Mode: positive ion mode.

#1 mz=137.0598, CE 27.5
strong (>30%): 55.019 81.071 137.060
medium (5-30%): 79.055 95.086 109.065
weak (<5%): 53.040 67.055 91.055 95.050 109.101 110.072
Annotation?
Composition C8H9O2+; not identified further. Estimated probability 1.00.
Peak assignments: m/z 137.060 precursor | m/z 109.065 C7H9O+ (CO lost) | m/z 81.071 C6H9+ (C2O2 lost) | m/z 79.055 C6H7+ (C2H2O2 lost) | m/z 55.019 C3H3O+ (C5H6O lost)

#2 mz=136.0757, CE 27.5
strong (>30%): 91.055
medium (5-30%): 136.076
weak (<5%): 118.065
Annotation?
Composition C8H10NO+; not identified further. Estimated probability 1.00.
Peak assignments: m/z 136.076 precursor | m/z 91.055 C7H7+ (CH3NO lost)

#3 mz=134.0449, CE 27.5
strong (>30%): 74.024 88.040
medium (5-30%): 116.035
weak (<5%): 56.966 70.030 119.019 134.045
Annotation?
Best structure, with high confidence: Aspartic acid, NC(CC(=O)O)C(=O)O (C4H7NO4, [M+H]+). Likely class: Carboxylic acids and derivatives. Estimated probability 0.97.
Peak assignments: m/z 134.045 precursor | m/z 116.035 C4H6NO3+ (H2O lost) | m/z 88.040 C3H6NO2+ (CH2O2 lost) | m/z 74.024 C2H4NO2+ (C2H4O2 lost)
Candidates for C4H7NO4 [M+H]+, with the chance of each: Aspartic acid, NC(CC(=O)O)C(=O)O: 97% | something else: 3%

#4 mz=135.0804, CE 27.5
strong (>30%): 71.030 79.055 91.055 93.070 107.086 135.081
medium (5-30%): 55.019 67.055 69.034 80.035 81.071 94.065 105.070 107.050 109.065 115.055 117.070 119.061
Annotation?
Composition C9H11O+; not identified further. Estimated probability 1.00.
Peak assignments: m/z 135.081 precursor | m/z 117.070 C9H9+ (H2O lost) | m/z 109.065 C7H9O+ (C2H2 lost) | m/z 107.086 C8H11+ (CO lost) | m/z 107.050 C7H7O+ (C2H4 lost) | m/z 105.070 C8H9+ (CH2O lost) | m/z 93.070 C7H9+ (C2H2O lost) | m/z 91.055 C7H7+ (C2H4O lost) | m/z 81.071 C6H9+ (C3H2O lost) | m/z 79.055 C6H7+ (C3H4O lost) | m/z 69.034 C4H5O+ (C5H6 lost) | m/z 67.055 C5H7+ (C4H4O lost) | m/z 55.019 C3H3O+ (C6H8 lost)

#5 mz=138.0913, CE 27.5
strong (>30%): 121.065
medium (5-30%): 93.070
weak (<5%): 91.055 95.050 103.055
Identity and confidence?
Composition C8H12NO+; not identified further. Estimated probability 1.00.
Peak assignments: m/z 121.065 C8H9O+ (NH3 lost) | m/z 103.055 C8H7+ (H2O + NH3 lost) | m/z 93.070 C7H9+ (CH3NO lost)

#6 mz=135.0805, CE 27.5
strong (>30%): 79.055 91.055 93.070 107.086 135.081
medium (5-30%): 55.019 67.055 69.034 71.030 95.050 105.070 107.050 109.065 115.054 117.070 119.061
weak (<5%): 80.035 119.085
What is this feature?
Composition C9H11O+; not identified further. Estimated probability 1.00.
Peak assignments: m/z 135.081 precursor | m/z 117.070 C9H9+ (H2O lost) | m/z 109.065 C7H9O+ (C2H2 lost) | m/z 107.086 C8H11+ (CO lost) | m/z 107.050 C7H7O+ (C2H4 lost) | m/z 105.070 C8H9+ (CH2O lost) | m/z 95.050 C6H7O+ (C3H4 lost) | m/z 93.070 C7H9+ (C2H2O lost) | m/z 91.055 C7H7+ (C2H4O lost) | m/z 79.055 C6H7+ (C3H4O lost) | m/z 69.034 C4H5O+ (C5H6 lost) | m/z 67.055 C5H7+ (C4H4O lost) | m/z 55.019 C3H3O+ (C6H8 lost)

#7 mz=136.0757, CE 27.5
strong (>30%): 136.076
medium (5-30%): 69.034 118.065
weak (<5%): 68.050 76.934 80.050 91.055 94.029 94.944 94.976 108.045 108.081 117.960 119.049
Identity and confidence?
Composition C8H10NO+; not identified further. Estimated probability 0.99.
Peak assignments: m/z 136.076 precursor | m/z 119.049 C8H7O+ (NH3 lost) | m/z 118.065 C8H8N+ (H2O lost) | m/z 108.081 C7H10N+ (CO lost) | m/z 108.045 C6H6NO+ (C2H4 lost) | m/z 94.029 C5H4NO+ (C3H6 lost) | m/z 91.055 C7H7+ (CH3NO lost) | m/z 80.050 C5H6N+ (C3H4O lost) | m/z 69.034 C4H5O+ (C4H5N lost) | m/z 68.050 C4H6N+ (C4H4O lost)

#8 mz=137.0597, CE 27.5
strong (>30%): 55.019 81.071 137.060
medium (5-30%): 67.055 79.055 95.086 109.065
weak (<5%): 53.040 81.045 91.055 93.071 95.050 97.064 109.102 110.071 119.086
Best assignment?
Composition C8H9O2+; not identified further. Estimated probability 1.00.
Peak assignments: m/z 137.060 precursor | m/z 109.065 C7H9O+ (CO lost) | m/z 91.055 C7H7+ (CH2O2 lost) | m/z 81.071 C6H9+ (C2O2 lost) | m/z 79.055 C6H7+ (C2H2O2 lost) | m/z 67.055 C5H7+ (C3H2O2 lost) | m/z 55.019 C3H3O+ (C5H6O lost)

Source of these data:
Organism listed for the study: Coptis chinensis
Instrument: Q Exactive
Title: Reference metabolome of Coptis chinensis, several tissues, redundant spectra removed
